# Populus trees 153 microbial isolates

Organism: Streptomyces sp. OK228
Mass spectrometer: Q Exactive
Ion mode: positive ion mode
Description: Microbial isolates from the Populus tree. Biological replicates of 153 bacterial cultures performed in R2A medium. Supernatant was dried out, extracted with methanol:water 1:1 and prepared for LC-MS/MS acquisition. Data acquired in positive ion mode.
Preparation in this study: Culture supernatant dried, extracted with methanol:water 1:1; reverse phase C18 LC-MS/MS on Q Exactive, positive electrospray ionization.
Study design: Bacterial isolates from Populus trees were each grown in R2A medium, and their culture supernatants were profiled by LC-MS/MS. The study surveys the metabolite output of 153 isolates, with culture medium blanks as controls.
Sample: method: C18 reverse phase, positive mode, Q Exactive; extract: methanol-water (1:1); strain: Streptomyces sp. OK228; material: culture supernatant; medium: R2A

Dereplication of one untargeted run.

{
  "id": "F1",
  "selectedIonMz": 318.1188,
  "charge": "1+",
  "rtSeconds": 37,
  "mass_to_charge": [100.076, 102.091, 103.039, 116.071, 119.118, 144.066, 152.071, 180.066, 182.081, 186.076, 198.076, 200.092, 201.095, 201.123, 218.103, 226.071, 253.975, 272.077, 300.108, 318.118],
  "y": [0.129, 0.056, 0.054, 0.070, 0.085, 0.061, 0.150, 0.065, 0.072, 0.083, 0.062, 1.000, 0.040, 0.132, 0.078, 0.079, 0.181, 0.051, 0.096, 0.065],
  "label": ["C5H10NO+", "C5H12NO+", "C4H7O3+", "C5H10NO2+", "", "C6H10NO3+", "C8H10NO2+", "C9H10NO3+", "C9H12NO3+", "C8H12NO4+", "C9H12NO4+", "C9H14NO4+", "", "", "C9H16NO5+", "C10H12NO5+ loss of C3H8O3", "", "C11H14NO7+ loss of C2H6O", "C13H18NO7+ loss of H2O", "C13H20NO8+ precursor"]
}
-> Composition C13H20NO8+; not identified further.

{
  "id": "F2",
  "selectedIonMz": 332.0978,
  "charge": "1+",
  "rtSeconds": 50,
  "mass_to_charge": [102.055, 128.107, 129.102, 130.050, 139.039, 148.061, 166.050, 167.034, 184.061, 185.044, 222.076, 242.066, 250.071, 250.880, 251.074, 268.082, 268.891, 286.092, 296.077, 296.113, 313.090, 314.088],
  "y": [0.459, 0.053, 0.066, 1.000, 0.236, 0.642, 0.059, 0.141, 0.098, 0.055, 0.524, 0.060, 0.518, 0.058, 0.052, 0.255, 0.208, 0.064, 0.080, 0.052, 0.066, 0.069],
  "label": ["C4H8NO2+", "C7H14NO+", "", "C5H8NO3+", "C7H7O3+", "C5H10NO4+", "C8H8NO3+", "C8H7O4+", "C8H10NO4+", "C8H9O5+", "C11H12NO4+", "C10H12NO6+ loss of C3H6O3", "C12H12NO5+ loss of CH6O4", "", "", "C12H14NO6+ loss of CH2O2 + H2O", "", "C12H16NO7+ loss of CH2O2", "C13H14NO7+ loss of 2 H2O", "", "", "C13H16NO8+ loss of H2O"]
}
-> Composition C13H18NO9+; not identified further. Class: Carboxylic acids and derivatives.

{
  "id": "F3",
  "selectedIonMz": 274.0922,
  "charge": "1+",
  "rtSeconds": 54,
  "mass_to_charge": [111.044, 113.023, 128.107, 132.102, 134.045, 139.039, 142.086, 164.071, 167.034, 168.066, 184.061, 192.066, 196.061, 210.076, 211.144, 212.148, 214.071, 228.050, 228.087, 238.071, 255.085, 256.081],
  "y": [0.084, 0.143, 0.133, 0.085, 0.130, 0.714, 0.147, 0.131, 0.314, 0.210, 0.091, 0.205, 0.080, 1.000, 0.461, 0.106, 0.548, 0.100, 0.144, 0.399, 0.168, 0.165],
  "label": ["C6H7O2+", "C5H5O3+", "C7H14NO+", "", "C4H8NO4+", "C7H7O3+", "C7H12NO2+", "C9H10NO2+", "C8H7O4+", "C8H10NO3+", "C8H10NO4+ loss of C3H6O3", "C10H10NO3+ loss of CH6O4", "C9H10NO4+ loss of C2H6O3", "C10H12NO4+ loss of CH2O2 + H2O", "", "", "C9H12NO5+ loss of C2H4O2", "C9H10NO6+ loss of C2H6O", "C10H14NO5+ loss of CH2O2", "C11H12NO5+ loss of 2 H2O", "", "C11H14NO6+ loss of H2O"]
}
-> Composition C11H16NO7+; not identified further. Class: Carboxylic acids and derivatives.

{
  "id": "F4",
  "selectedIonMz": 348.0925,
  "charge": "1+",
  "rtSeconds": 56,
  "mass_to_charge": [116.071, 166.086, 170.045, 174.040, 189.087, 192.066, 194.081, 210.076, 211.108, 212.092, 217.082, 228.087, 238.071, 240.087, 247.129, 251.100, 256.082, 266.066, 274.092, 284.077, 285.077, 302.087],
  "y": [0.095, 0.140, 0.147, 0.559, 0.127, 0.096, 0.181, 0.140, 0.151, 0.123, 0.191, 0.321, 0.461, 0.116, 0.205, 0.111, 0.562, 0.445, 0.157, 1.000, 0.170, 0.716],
  "label": ["C5H10NO2+", "C9H12NO2+", "C7H8NO4+", "C6H8NO5+", "", "C10H10NO3+", "C10H12NO3+", "C10H12NO4+", "", "C10H14NO4+", "", "C10H14NO5+", "C11H12NO5+", "C11H14NO5+", "", "", "C11H14NO6+ loss of C2H4O4", "C12H12NO6+ loss of CH6O4", "C11H16NO7+ loss of C2H2O3", "C12H14NO7+ loss of CH2O2 + H2O", "", "C12H16NO8+ loss of CH2O2"]
}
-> Ion formula probably C13H18NO10+.

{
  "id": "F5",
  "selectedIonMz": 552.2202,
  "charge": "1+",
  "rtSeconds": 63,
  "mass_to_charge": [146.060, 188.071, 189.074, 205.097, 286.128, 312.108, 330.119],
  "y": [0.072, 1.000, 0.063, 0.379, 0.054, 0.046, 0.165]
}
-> No annotation.

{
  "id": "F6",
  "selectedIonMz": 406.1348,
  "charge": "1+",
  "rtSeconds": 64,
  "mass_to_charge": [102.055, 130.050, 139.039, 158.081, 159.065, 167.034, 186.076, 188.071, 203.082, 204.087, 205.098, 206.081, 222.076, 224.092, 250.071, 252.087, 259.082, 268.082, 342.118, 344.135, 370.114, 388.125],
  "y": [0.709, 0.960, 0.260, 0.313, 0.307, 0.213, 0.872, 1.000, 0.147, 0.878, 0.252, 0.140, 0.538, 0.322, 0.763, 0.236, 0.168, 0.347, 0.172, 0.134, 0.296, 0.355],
  "label": ["C4H8NO2+", "C5H8NO3+", "C7H7O3+", "C7H12NO3+", "C7H11O4+", "C8H7O4+", "C8H12NO4+", "C11H10NO2+", "", "C8H14NO5+", "", "C11H12NO3+", "C11H12NO4+", "C11H14NO4+", "", "C12H14NO5+", "C11H15O7+", "C12H14NO6+", "C15H20NO8+ loss of CH2O2 + H2O", "C15H22NO8+ loss of CH2O3", "C16H20NO9+ loss of 2 H2O", "C16H22NO10+ loss of H2O"]
}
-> Ion C16H24NO11+, likely [M+H]+ of C16H23NO11; structure open. Class: Carboxylic acids and derivatives.

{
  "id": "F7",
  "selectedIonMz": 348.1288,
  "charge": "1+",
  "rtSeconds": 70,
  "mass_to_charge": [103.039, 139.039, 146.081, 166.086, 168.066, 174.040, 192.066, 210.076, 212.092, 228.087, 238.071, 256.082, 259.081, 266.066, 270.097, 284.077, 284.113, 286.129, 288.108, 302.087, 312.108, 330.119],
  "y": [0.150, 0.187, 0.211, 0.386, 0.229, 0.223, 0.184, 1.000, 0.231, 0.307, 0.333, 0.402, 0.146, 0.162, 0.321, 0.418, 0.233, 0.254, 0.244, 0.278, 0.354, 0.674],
  "label": ["C4H7O3+", "C7H7O3+", "C6H12NO3+", "C9H12NO2+", "C8H10NO3+", "C6H8NO5+", "", "C10H12NO4+", "C10H14NO4+", "C10H14NO5+", "C11H12NO5+", "C11H14NO6+ loss of C3H8O3", "C11H15O7+ loss of C3H7NO2", "C12H12NO6+ loss of C2H10O3", "C12H16NO6+ loss of C2H6O3", "C12H14NO7+ loss of C2H8O2", "C13H18NO6+ loss of CH2O2 + H2O", "C13H20NO6+ loss of CH2O3", "C12H18NO7+ loss of C2H4O2", "C12H16NO8+ loss of C2H6O", "C14H18NO7+ loss of 2 H2O", "C14H20NO8+ loss of H2O"]
}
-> Composition C14H22NO9+; not identified further.

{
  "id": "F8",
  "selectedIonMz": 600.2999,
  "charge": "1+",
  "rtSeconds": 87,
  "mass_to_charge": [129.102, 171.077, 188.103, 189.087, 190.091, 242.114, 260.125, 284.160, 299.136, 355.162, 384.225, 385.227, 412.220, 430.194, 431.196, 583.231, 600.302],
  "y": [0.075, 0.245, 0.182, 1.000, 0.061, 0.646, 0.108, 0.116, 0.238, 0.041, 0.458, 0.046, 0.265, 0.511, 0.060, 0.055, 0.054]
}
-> No annotation.

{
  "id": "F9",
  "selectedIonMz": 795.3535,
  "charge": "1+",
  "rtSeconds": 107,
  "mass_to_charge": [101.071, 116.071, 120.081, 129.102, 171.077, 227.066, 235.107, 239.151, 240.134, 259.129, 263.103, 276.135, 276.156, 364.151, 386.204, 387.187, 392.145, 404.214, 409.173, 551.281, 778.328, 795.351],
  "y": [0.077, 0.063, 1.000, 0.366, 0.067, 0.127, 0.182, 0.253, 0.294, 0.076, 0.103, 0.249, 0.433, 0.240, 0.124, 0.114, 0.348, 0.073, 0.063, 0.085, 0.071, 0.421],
  "label": ["C4H9N2O+", "C5H10NO2+", "C8H10N+", "C6H13N2O+", "C7H11N2O3+", "C9H11N2O5+", "C12H15N2O3+", "C11H19N4O2+", "C11H18N3O3+", "C11H19N2O5+", "", "C14H18N3O3+", "", "", "", "", "", "", "", "", "C34H48N7O14+ loss of NH3", "C34H51N8O14+ precursor"]
}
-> Ion C34H51N8O14+, likely [M+H]+ of C34H50N8O14; structure open.

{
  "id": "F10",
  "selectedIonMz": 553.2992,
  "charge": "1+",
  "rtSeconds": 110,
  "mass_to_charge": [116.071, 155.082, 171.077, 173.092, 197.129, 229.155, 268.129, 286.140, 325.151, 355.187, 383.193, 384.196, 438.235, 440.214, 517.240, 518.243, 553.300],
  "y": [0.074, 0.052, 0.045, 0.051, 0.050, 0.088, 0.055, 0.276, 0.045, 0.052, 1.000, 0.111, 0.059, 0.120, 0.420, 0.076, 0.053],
  "label": ["C5H10NO2+", "C7H11N2O2+", "C7H11N2O3+", "C7H13N2O3+", "C10H17N2O2+", "C11H21N2O3+", "C12H18N3O4+", "C12H20N3O5+", "C14H21N4O5+", "C17H27N2O6+", "C17H27N4O6+", "", "C20H32N5O6+", "C19H30N5O7+", "", "", "C25H41N6O8+ precursor"]
}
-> Ion C25H41N6O8+, likely [M+H]+ of C25H40N6O8; structure open. Class: Polypeptides.

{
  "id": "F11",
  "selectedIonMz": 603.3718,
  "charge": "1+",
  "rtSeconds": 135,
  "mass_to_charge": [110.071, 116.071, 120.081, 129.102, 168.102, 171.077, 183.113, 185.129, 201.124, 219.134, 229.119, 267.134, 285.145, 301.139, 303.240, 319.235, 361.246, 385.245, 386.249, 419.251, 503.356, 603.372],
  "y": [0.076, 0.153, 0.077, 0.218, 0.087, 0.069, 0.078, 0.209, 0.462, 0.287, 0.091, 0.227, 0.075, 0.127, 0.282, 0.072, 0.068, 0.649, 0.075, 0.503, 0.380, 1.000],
  "label": ["C5H8N3+", "C5H10NO2+", "C8H10N+", "C6H13N2O+", "C9H14NO2+", "C7H11N2O3+", "C9H15N2O2+", "C9H17N2O2+", "C9H17N2O3+", "C9H19N2O4+", "", "", "", "C13H21N2O6+", "C14H31N4O3+", "C14H31N4O4+", "", "", "", "C18H35N4O7+", "C23H47N6O6+", "C27H51N6O9+ precursor"]
}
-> Ion C27H51N6O9+, likely [M+H]+ of C27H50N6O9; structure open.
Structure candidates for C27H50N6O9 [M+H]+, most likely first: 0.12 NCCCCCNC(=O)CCC(=O)N(O)CCCCCNC(=O)CCC(=O)N(O)CCCCCNC(=O)CCC(=O)O (in silico) | 0.88 not listed

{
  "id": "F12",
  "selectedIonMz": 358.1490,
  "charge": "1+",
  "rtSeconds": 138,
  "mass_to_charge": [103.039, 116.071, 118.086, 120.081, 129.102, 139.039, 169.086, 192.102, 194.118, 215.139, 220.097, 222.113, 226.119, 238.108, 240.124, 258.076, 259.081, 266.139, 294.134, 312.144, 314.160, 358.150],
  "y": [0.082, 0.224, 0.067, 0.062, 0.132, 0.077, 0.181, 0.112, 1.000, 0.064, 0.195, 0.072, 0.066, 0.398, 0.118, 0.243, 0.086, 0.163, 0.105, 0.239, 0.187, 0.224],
  "label": ["C4H7O3+", "C5H10NO2+", "C5H12NO2+", "C8H10N+", "", "C7H7O3+", "C9H13O3+", "C11H14NO2+", "C11H16NO2+", "", "C12H14NO3+", "C12H16NO3+", "", "C12H16NO4+", "C12H18NO4+", "C14H12NO4+", "", "C14H20NO4+ loss of C2H4O4", "C15H20NO5+ loss of CH2O2 + H2O", "C15H22NO6+ loss of CH2O2", "C15H24NO6+ loss of CO2", "C16H24NO8+ precursor"]
}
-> Composition C16H24NO8+; not identified further.

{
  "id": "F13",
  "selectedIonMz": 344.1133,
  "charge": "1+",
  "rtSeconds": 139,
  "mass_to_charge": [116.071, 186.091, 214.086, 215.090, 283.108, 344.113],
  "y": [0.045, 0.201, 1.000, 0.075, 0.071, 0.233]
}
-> Not annotated.

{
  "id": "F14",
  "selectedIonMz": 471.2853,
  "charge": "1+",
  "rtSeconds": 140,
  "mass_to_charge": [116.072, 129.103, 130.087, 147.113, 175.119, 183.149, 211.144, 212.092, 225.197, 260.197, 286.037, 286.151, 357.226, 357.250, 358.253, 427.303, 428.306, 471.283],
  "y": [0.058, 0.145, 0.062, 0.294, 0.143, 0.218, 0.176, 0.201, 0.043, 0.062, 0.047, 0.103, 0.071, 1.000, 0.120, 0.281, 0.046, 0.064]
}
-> Unknown.

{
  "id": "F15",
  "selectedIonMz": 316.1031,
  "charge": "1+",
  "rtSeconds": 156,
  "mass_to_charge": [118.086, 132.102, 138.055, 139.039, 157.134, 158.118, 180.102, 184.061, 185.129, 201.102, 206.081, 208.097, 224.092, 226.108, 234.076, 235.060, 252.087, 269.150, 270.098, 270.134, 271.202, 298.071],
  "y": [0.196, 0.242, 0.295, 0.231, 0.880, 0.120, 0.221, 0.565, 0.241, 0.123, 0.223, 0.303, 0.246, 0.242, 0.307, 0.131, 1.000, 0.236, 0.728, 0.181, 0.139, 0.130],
  "label": ["C5H12NO2+", "C6H14NO2+", "C7H8NO2+", "C7H7O3+", "", "", "C10H14NO2+", "C8H10NO4+", "", "", "C11H12NO3+", "C11H14NO3+", "C11H14NO4+ loss of C2H4O4", "C11H16NO4+ loss of C2H2O4", "C12H12NO4+ loss of CH6O4", "C12H11O5+ loss of CH7NO3", "C12H14NO5+ loss of CH2O2 + H2O", "", "C12H16NO6+ loss of CH2O2", "", "", ""]
}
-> Ion C13H18NO8+, likely [M+H]+ of C13H17NO8; structure open. Class: Carboxylic acids and derivatives.

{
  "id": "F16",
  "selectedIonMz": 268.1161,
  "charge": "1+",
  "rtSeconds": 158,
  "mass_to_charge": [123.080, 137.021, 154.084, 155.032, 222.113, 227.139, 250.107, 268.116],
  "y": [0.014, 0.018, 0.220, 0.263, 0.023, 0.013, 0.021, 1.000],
  "label": ["C8H11O+", "C5H6NaO3+", "C6H13NNaO2+", "C5H8NaO4+", "", "", "", "C11H19NNaO5+ precursor"]
}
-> Ion C11H19NNaO5+, likely [M+Na]+ of C11H19NO5; structure open. Class: Carboxylic acids and derivatives.

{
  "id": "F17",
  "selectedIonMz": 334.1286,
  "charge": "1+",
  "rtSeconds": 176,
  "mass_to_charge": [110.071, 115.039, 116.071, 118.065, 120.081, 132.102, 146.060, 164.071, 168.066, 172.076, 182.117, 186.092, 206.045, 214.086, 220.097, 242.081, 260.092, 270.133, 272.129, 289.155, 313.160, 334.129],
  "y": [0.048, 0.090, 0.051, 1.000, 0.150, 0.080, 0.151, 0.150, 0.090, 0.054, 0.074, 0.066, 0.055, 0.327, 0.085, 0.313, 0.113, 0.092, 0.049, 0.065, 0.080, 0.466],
  "label": ["", "C5H7O3+", "C5H10NO2+", "C8H8N+", "C8H10N+", "C6H14NO2+", "C9H8NO+", "C9H10NO2+", "C8H10NO3+", "C11H10NO+", "C10H16NO2+", "C12H12NO+", "C10H8NO4+", "C13H12NO2+", "C12H14NO3+", "C14H12NO3+ loss of C3H8O3", "C14H14NO4+ loss of C3H6O2", "", "C16H18NO3+ loss of CH2O3", "", "", "C17H20NO6+ precursor"]
}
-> Composition C17H20NO6+; not identified further.
Structure candidates for C17H19NO6 [M+H]+, most likely first: 0.14 Cc1ccc(N2CC3(OCC4OC(C)(C)OC4C3=O)OC2=O)cc1 | 0.86 not listed

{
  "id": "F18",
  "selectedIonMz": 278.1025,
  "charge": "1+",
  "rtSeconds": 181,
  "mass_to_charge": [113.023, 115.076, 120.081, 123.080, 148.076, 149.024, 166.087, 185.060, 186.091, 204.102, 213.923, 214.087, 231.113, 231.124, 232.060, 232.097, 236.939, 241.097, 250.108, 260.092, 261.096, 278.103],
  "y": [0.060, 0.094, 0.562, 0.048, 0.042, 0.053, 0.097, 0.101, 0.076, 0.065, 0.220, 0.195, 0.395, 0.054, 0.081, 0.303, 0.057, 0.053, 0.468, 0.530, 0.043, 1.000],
  "label": ["C5H5O3+", "C6H11O2+", "C8H10N+", "C8H11O+", "C9H10NO+", "C8H5O3+", "C9H12NO2+", "C12H9O2+ loss of C2H7NO3", "C12H12NO+ loss of C2H4O4", "C12H14NO2+ loss of C2H2O3", "", "C13H12NO2+ loss of CH2O2 + H2O", "", "", "C12H10NO4+ loss of C2H6O", "C13H14NO3+ loss of CH2O2", "", "", "C13H16NO4+ loss of CO", "C14H14NO4+ loss of H2O", "", "C14H16NO5+ precursor"]
}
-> Composition C14H16NO5+; not identified further.

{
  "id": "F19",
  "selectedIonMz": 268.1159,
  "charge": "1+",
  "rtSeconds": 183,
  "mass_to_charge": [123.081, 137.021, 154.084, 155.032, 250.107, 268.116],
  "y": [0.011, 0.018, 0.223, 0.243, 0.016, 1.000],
  "label": ["C8H11O+", "C5H6NaO3+", "C6H13NNaO2+", "C5H8NaO4+", "", "C11H19NNaO5+ precursor"]
}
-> Ion C11H19NNaO5+, likely [M+Na]+ of C11H19NO5; structure open. Class: Carboxylic acids and derivatives.

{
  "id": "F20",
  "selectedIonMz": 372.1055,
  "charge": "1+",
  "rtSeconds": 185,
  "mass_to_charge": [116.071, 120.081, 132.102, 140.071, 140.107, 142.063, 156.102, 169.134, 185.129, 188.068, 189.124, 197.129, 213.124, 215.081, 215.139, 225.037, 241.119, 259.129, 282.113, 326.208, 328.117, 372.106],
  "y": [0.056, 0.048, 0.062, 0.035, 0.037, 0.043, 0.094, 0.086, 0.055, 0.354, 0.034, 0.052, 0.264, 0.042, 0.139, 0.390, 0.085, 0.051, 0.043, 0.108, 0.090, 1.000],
  "label": ["C5H10NO2+", "C8H10N+", "C6H14NO2+", "C7H10NO2+", "C8H14NO+", "C8H9NNa+", "C8H14NO2+", "", "", "C9H11NNaO2+", "", "", "", "", "", "C8H10NaO6+", "", "", "", "", "C16H19NNaO5+ loss of CO2", "C17H19NNaO7+ precursor"]
}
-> Ion C17H19NNaO7+, likely [M+Na]+ of C17H19NO7; structure open. Class: Carboxylic acids and derivatives. Another ion of the same compound would help confirm this.

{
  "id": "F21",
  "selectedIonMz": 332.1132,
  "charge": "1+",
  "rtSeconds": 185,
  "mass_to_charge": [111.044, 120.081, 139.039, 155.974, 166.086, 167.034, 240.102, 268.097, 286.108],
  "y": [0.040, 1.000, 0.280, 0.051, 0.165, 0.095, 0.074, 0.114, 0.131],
  "label": ["", "C8H10N+", "C7H7O3+", "", "C9H12NO2+", "C8H7O4+", "", "", "C16H16NO4+ loss of CH2O2"]
}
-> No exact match. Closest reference: EiM07-17378, O=C(COc1ccc2c3c(c(=O)oc2c1)CCCC3)NCC(=O)NC(Cc1ccccc1)C(=O)O ([M+H]+ 479.1813), shifted by -147.0684 (-C9H9NO). So [M+H]+ of C17H17NO6. Treat the relationship as a lead only.

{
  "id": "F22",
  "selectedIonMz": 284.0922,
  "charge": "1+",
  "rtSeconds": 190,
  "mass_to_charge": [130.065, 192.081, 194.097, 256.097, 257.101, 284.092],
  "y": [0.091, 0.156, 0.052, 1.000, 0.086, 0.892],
  "label": ["C9H8N+", "C14H10N+ loss of C2H4O4", "C14H12N+ loss of C2H2O4", "C15H14NO3+ loss of CO", "", "C16H14NO4+ precursor"]
}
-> Ion formula probably C16H14NO4+.

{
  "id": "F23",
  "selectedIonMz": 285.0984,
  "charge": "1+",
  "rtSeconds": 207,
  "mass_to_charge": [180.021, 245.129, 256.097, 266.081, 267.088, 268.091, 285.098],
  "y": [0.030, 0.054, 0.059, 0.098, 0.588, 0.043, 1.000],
  "label": ["", "", "C13H12N4O2+•", "C14H10N4O2+•", "C14H11N4O2+ loss of H2O", "", "C14H13N4O3+ precursor"]
}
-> Composition C14H13N4O3+; not identified further.

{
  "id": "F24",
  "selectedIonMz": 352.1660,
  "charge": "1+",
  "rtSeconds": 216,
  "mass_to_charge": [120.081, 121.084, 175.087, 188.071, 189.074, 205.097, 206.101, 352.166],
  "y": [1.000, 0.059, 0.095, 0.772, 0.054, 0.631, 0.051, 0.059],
  "label": ["C8H10N+ phenylalanine immonium", "", "C10H11N2O+", "C11H10NO2+ (piece *C(Cc1c[nH]c2ccccc12)C(=O)O)", "", "C11H13N2O2+ (piece *NC(Cc1c[nH]c2ccccc12)C(=O)O)", "", "C20H22N3O3+ precursor"]
}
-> Putatively H-phe-trp-oh (C20H21N3O3, [M+H]+): NC(Cc1ccccc1)C(=O)NC(Cc1c[nH]c2ccccc12)C(=O)O. (Organic acids and derivatives > Carboxylic acids and derivatives)

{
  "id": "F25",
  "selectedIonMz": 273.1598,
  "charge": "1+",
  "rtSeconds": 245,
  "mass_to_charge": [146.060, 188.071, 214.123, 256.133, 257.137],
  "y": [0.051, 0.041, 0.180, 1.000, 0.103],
  "label": ["C9H8NO+", "C11H10NO2+ loss of C5H11N", "C14H16NO+ loss of C2H5NO", "C16H18NO2+ loss of NH3", ""]
}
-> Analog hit: Tryptophan butyl ester | CCCCOC(=O)C(N)Cc1c[nH]c2ccccc12 | [M+H]+ | delta +12.0000 | +C. That gives C16H20N2O2 ([M+H]+). The link is tentative.
